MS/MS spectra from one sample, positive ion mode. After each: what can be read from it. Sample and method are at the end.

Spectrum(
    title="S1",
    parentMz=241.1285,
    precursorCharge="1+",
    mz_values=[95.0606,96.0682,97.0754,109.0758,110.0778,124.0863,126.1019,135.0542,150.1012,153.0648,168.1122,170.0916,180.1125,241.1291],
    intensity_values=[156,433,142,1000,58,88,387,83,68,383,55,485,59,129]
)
Neutral formula C10H16N4O3 ([M+H]+); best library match Anserine, SMILES Cn1cncc1CC(N=C(O)CCN)C(=O)O. Class: Organic acids and derivatives > Peptidomimetics. RT 0.2 min.
Assigned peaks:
- 95.0606 C5H7N2+ (*Cc1cncn1C)
- 97.0754 C5H9N2+ (*Cc1cncn1C)
- 109.0758 C6H9N2+
- 124.0863 C6H10N3+
- 126.1019 C6H12N3+
- 135.0542 C7H7N2O+
- 150.1012 C8H12N3+ (loss of C2H5NO3)
- 153.0648 C7H9N2O2+ (*C(Cc1cncn1C)C(=O)O)
- 168.1122 C8H14N3O+ (loss of C2H3NO2)
- 170.0916 C7H12N3O2+ (loss of C3H5NO)
- 180.1125 C9H14N3O+ (loss of CH3NO2)
- 241.1291 C10H17N4O3+ (precursor)

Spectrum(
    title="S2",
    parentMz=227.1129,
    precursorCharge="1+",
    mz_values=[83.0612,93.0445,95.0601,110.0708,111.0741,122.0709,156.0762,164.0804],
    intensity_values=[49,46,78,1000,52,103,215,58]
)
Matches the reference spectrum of Carnosine. Formula C9H14N4O3, ion [M+H]+, structure NCCC(O)=NC(Cc1cnc[nH]1)C(=O)O. RT 0.2 min.
Assigned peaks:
- 93.0445 C5H5N2+
- 95.0601 C5H7N2+
- 110.0708 C5H8N3+ histidine immonium
- 122.0709 C6H8N3+
- 156.0762 C6H10N3O2+ (loss of C3H5NO)
- 164.0804 C8H10N3O+ (loss of CH5NO2)

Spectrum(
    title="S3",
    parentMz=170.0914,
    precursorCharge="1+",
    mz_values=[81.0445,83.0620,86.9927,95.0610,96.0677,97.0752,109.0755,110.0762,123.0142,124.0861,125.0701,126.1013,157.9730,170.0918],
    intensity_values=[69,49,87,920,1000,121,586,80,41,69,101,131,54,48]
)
Level 2: 3-methylhistidine | C7H11N3O2 | [M+H]+ | Cn1cncc1CC(N)C(=O)O. Belongs to Organic acids and derivatives / Carboxylic acids and derivatives. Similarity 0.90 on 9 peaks. Co-elutes with S1, which gives this ion as a fragment: possibly formed in the source. RT 0.2 min.
Assigned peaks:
- 81.0445 C4H5N2+ (*c1cncn1C)
- 95.0610 C5H7N2+ (*Cc1cncn1C)
- 97.0752 C5H9N2+ (*Cc1cncn1C)
- 109.0755 C6H9N2+ (loss of CH3NO2)
- 125.0701 C6H9N2O+ (loss of CH3NO)
- 126.1013 C6H12N3+ (loss of CO2)
- 170.0918 C7H12N3O2+ (precursor)

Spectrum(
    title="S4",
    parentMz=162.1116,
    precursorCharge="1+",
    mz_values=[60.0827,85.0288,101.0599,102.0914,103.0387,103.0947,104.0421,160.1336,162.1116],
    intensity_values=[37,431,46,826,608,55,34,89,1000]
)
The ion is C7H16NO3+. RT 0.2 min.
Assigned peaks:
- 85.0288 C4H5O2+ (loss of C3H11NO)
- 101.0599 C5H9O2+ (loss of C2H7NO)
- 102.0914 C5H12NO+ (loss of C2H4O2)
- 103.0387 C4H7O3+ (loss of C3H9N)
- 162.1116 C7H16NO3+ (precursor)

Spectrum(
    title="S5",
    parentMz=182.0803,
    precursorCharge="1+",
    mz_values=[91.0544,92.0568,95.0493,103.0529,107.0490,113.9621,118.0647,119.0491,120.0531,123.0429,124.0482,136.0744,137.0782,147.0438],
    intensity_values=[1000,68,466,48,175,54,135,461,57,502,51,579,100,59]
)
Putatively Tyrosine (C9H11NO3, [M+H]+): c1cc(O)ccc1CC(N)C(=O)O No standard was run, so an isomer is possible. Class: Organic acids and derivatives / Carboxylic acids and derivatives. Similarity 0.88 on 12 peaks. RT 0.3 min.
Assigned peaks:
- 91.0544 C7H7+ benzyl/tropylium
- 95.0493 C6H7O+ (*c1ccc(O)cc1)
- 107.0490 C7H7O+ hydroxybenzyl
- 118.0647 C8H8N+ (loss of CH2O2 + H2O)
- 119.0491 C8H7O+ (loss of CH5NO2)
- 136.0744 C8H10NO+ tyrosine immonium
- 147.0438 C9H7O2+ (loss of H2O + NH3)

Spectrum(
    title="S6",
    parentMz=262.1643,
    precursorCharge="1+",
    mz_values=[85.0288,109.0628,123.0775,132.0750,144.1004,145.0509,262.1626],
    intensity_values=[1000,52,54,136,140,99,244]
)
Lipid: CAR 5:0;O (C12H23NO5, [M+H]+). The places of the oxygens and of any double bond are not determined. RT 0.4 min.
Assigned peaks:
- 85.0288 C4H5O2+
- 262.1626 C12H24NO5+ (precursor)

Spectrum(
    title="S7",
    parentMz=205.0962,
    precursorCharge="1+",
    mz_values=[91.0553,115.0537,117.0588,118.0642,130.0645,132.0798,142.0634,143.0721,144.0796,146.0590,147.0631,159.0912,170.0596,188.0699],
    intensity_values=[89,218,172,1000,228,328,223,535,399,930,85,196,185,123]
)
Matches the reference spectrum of Tryptophan. Formula C11H12N2O2, ion [M+H]+, structure NC(Cc1c[nH]c2ccccc12)C(=O)O. Stereochemistry is not determined. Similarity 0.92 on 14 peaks. RT 1.0 min.
Assigned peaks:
- 115.0537 C9H7+ (loss of C2H6N2O2)
- 118.0642 C8H8N+ (*c1c[nH]c2ccccc12)
- 130.0645 C9H8N+ indolylmethyl (quinolinium)
- 132.0798 C9H10N+ (*Cc1c[nH]c2ccccc12)
- 143.0721 C10H9N+•
- 144.0796 C10H10N+ (loss of CH3NO2)
- 146.0590 C9H8NO+ (loss of C2H5NO)
- 159.0912 C10H11N2+ tryptophan immonium
- 170.0596 C11H8NO+ (loss of H2O + NH3)
- 188.0699 C11H10NO2+ (loss of NH3)

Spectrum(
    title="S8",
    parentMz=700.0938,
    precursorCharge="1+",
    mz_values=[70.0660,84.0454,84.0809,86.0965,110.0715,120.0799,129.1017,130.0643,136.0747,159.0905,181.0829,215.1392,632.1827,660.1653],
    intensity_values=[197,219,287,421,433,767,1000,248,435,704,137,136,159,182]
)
Formula C20H22FN7O20 ([M+H]+), rings plus double bonds: 13. No structure assigned. RT 5.3 min.
Assigned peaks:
- 84.0809 C5H10N+
- 86.0965 C5H12N+
- 120.0799 C8H10N+
- 129.1017 C6H13N2O+
- 130.0643 C9H8N+
- 159.0905 C10H11N2+
- 215.1392 C10H19N2O3+

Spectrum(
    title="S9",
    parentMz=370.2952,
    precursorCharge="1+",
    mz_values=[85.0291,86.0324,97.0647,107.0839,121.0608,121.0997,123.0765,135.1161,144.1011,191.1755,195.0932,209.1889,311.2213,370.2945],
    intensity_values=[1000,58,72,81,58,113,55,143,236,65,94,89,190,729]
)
[M+H]+ of CAR 14:1, C21H39NO4 (rule-based lipid annotation). Double-bond position and branching are not determined. RT 5.8 min.
Assigned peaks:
- 85.0291 C4H5O2+
- 97.0647 C6H9O+
- 135.1161 C10H15+
- 144.1011 C7H14NO2+
- 209.1889 C14H25O+
- 311.2213 C18H31O4+ (loss of C3H9N)
- 370.2945 C21H40NO4+ (precursor)

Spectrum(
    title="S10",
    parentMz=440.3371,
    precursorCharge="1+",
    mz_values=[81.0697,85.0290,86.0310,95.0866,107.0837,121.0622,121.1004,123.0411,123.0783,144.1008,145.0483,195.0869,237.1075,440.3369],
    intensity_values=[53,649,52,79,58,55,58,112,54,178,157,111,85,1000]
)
Fragments are those of a acylcarnitine. Mass fits CAR 18:2;O, C25H45NO5, as [M+H]+. RT 5.9 min.
Assigned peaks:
- 81.0697 C6H9+
- 85.0290 C4H5O2+
- 121.1004 C9H13+
- 144.1008 C7H14NO2+
- 145.0483 C6H9O4+
- 440.3369 C25H46NO5+ (precursor)

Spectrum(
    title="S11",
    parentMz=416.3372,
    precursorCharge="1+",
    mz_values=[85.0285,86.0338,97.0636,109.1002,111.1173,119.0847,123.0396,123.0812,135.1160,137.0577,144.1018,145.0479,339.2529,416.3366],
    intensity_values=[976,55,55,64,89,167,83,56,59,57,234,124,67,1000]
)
CAR 16:0;O, C23H45NO5, [M+H]+; acylcarnitine by its class-specific fragments. RT 6.1 min.
Assigned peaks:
- 85.0285 C4H5O2+
- 97.0636 C6H9O+
- 109.1002 C8H13+
- 111.1173 C8H15+
- 119.0847 C9H11+
- 135.1160 C10H15+
- 144.1018 C7H14NO2+
- 339.2529 C20H35O4+ (loss of C3H11NO)
- 416.3366 C23H46NO5+ (precursor)

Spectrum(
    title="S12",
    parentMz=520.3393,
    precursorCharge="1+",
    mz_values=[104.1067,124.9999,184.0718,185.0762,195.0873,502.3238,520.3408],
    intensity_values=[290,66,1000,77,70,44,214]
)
Fragments are those of a lysophosphatidylcholine. Mass fits LPC 18:2, C26H50NO7P, as [M+H]+. Double-bond position and branching are not determined. RT 6.3 min.
Assigned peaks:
- 104.1067 C5H14NO+
- 124.9999 C2H6O4P+
- 184.0718 C5H15NO4P+
- 520.3408 C26H51NO7P+ (precursor)

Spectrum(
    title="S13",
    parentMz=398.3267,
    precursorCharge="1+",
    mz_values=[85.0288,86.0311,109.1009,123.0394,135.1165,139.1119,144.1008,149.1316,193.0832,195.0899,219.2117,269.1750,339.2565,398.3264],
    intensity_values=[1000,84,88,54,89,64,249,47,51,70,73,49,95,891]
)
Likely formula C23H44NO4 ([M]+, ion C23H44NO4+). Likely class: Fatty Acyls. RT 6.3 min.
Assigned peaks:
- 85.0288 C4H5O2+
- 109.1009 C8H13+
- 135.1165 C10H15+
- 139.1119 C9H15O+
- 144.1008 C7H14NO2+
- 149.1316 C11H17+
- 269.1750 C15H25O4+
- 398.3264 C23H44NO4+ (precursor)

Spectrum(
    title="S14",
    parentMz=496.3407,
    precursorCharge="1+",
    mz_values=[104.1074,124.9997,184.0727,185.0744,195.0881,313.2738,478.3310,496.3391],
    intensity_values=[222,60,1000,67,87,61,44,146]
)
The ion is C24H51NO7P+. RT 6.5 min.
Assigned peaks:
- 104.1074 C5H14NO+
- 124.9997 C2H6O4P+
- 184.0727 C5H15NO4P+
- 313.2738 C19H37O3+
- 496.3391 C24H51NO7P+ (precursor)

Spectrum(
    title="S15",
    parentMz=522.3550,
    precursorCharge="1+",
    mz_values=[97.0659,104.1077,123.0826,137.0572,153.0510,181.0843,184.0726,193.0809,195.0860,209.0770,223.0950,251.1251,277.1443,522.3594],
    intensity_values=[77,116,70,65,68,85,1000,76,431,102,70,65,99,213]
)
LPC 18:1, C26H52NO7P, [M+H]+; lysophosphatidylcholine by its class-specific fragments. RT 6.7 min.
Assigned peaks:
- 184.0726 C5H15NO4P+
- 223.0950 C12H15O4+
- 522.3594 C26H53NO7P+ (precursor)

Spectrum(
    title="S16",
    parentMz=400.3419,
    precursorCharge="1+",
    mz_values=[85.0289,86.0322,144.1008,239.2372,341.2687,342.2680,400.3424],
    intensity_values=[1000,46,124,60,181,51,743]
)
Lipid: CAR 16:0 (C23H45NO4, [M+H]+). The spectrum gives chain length, not branching or attachment site. RT 6.7 min.
Assigned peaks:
- 85.0289 C4H5O2+
- 144.1008 C7H14NO2+
- 239.2372 C16H31O+
- 341.2687 C20H37O4+ (loss of C3H9N)
- 400.3424 C23H46NO4+ (precursor)

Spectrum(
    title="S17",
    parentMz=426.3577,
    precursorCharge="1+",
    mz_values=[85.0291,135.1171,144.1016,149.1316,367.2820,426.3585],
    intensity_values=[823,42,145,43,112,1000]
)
Lipid: CAR 18:1 (C25H47NO4, [M+H]+). Double-bond position and branching are not determined. RT 6.9 min.
Assigned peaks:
- 85.0291 C4H5O2+
- 135.1171 C10H15+
- 144.1016 C7H14NO2+
- 149.1316 C11H17+
- 367.2820 C22H39O4+ (loss of C3H9N)
- 426.3585 C25H48NO4+ (precursor)

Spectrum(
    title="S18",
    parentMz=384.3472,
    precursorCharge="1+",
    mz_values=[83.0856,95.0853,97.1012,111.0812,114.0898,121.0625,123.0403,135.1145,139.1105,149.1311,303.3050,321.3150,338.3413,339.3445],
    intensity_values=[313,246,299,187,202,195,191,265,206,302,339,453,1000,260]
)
Likely formula C23H45NO3 ([M+H]+, ion C23H46NO3+). RT 8.5 min.
Structure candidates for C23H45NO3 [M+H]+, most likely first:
- 23-amino-23-oxotricosanoic acid, NC(=O)CCCCCCCCCCCCCCCCCCCCCC(=O)O 0.14
- something else 0.86
Assigned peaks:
- 83.0856 C6H11+
- 95.0853 C7H11+
- 97.1012 C7H13+
- 139.1105 C9H15O+
- 149.1311 C11H17+
- 321.3150 C22H41O+ (loss of CH5NO2)
- 338.3413 C22H44NO+ (loss of CH2O2)

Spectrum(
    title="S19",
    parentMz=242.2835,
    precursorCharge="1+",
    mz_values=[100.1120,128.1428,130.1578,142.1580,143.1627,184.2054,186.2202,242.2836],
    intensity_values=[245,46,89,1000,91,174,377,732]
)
Tetrabutylammonium, CCCC[N+](CCCC)(CCCC)CCCC; C16H36N, [M]+. No standard was run. Likely class: Organonitrogen compounds. RT 12.1 min.
Structure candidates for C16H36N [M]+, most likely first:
- Tetrabutylammonium, CCCC[N+](CCCC)(CCCC)CCCC 0.97
- something else 0.03
Assigned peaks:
- 100.1120 C6H14N+
- 128.1428 C8H18N+
- 130.1578 C8H20N+
- 142.1580 C9H20N+
- 184.2054 C12H26N+ (loss of C4H10)
- 186.2202 C12H28N+ (loss of C4H8)
- 242.2836 C16H36N+ (precursor)

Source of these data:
Sample origin: Rattus sp.
Mass spectrometer: maXis
Preparation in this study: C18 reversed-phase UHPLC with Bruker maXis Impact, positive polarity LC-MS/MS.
Material: pelvic floor muscle
Extract: dilution 1X
Project: Rat Pelvic Floor Muscles Test Dataset Upload 2
Accession: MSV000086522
